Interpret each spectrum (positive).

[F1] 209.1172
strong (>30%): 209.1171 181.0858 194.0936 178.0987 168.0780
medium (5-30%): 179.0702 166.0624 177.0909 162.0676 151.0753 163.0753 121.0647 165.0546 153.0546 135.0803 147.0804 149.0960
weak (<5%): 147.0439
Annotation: Ion formula C12H17O3+; adduct and structure open. RT = 6.5 min.
Peak assignments: 121.0647 = C8H9O+ loss of C4H8O2; 135.0803 = C9H11O+ loss of C3H6O2; 147.0439 = C9H7O2+ loss of C3H10O; 147.0804 = C10H11O+ loss of C2H6O2; 149.0960 = C10H13O+ loss of C2H4O2; 151.0753 = C9H11O2+ loss of C3H6O; 153.0546 = C8H9O3+ loss of C4H8; 162.0676 = C10H10O2+•; 163.0753 = C10H11O2+ loss of C2H6O; 165.0546 = C9H9O3+ loss of C3H8; 166.0624 = C9H10O3+•; 168.0780 = C9H12O3+•; 177.0909 = C11H13O2+ loss of CH4O; 178.0987 = C11H14O2+•; 179.0702 = C10H11O3+ loss of C2H6; 181.0858 = C10H13O3+ loss of C2H4; 194.0936 = C11H14O3+•; 209.1171 = C12H17O3+ precursor

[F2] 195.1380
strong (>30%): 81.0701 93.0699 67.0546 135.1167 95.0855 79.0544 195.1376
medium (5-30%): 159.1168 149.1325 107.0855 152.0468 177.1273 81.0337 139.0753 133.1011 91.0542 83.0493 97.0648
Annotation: Ion formula C12H19O2+; adduct and structure open. RT = 6.5 min.
Peak assignments: 67.0546 = C5H7+; 79.0544 = C6H7+; 81.0337 = C5H5O+; 81.0701 = C6H9+; 83.0493 = C5H7O+; 91.0542 = C7H7+; 93.0699 = C7H9+; 95.0855 = C7H11+; 97.0648 = C6H9O+ loss of C6H10O; 107.0855 = C8H11+ loss of C4H8O2; 139.0753 = C8H11O2+ loss of C4H8; 149.1325 = C11H17+ loss of CH2O2; 159.1168 = C12H15+ loss of 2 H2O; 177.1273 = C12H17O+ loss of H2O; 195.1376 = C12H19O2+ precursor

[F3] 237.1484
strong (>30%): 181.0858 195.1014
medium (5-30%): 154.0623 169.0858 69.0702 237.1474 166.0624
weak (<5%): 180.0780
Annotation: Ion formula C14H21O3+; adduct and structure open. RT = 6.6 min.
Peak assignments: 69.0702 = C5H9+; 154.0623 = C8H10O3+•; 169.0858 = C9H13O3+ loss of C5H8; 181.0858 = C10H13O3+ loss of C4H8; 195.1014 = C11H15O3+ loss of C3H6; 237.1474 = C14H21O3+ precursor

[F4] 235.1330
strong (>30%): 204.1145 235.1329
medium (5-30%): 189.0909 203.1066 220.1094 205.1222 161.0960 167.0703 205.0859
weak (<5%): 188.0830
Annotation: Ion formula C14H19O3+; adduct and structure open. RT = 6.3 min.
Peak assignments: 161.0960 = C11H13O+ loss of C3H6O2; 167.0703 = C9H11O3+ loss of C5H8; 189.0909 = C12H13O2+ loss of C2H6O; 203.1066 = C13H15O2+ loss of CH4O; 204.1145 = C13H16O2+•; 205.0859 = C12H13O3+ loss of C2H6; 205.1222 = C13H17O2+ loss of CH2O; 235.1329 = C14H19O3+ precursor

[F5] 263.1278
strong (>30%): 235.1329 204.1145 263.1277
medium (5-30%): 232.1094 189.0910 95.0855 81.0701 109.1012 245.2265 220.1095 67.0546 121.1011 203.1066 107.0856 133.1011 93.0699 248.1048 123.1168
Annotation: Ion formula C15H19O4+; adduct and structure open. RT = 6.4 min.
Peak assignments: 67.0546 = C5H7+; 81.0701 = C6H9+; 93.0699 = C7H9+; 95.0855 = C7H11+; 107.0856 = C8H11+; 109.1012 = C8H13+; 123.1168 = C9H15+; 189.0910 = C12H13O2+ loss of C3H6O2; 203.1066 = C13H15O2+ loss of C2H4O2; 204.1145 = C13H16O2+•; 232.1094 = C14H16O3+•; 235.1329 = C14H19O3+ loss of CO; 263.1277 = C15H19O4+ precursor

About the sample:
Source given for the study: environmental samples
Mass spectrometer: Q Exactive
This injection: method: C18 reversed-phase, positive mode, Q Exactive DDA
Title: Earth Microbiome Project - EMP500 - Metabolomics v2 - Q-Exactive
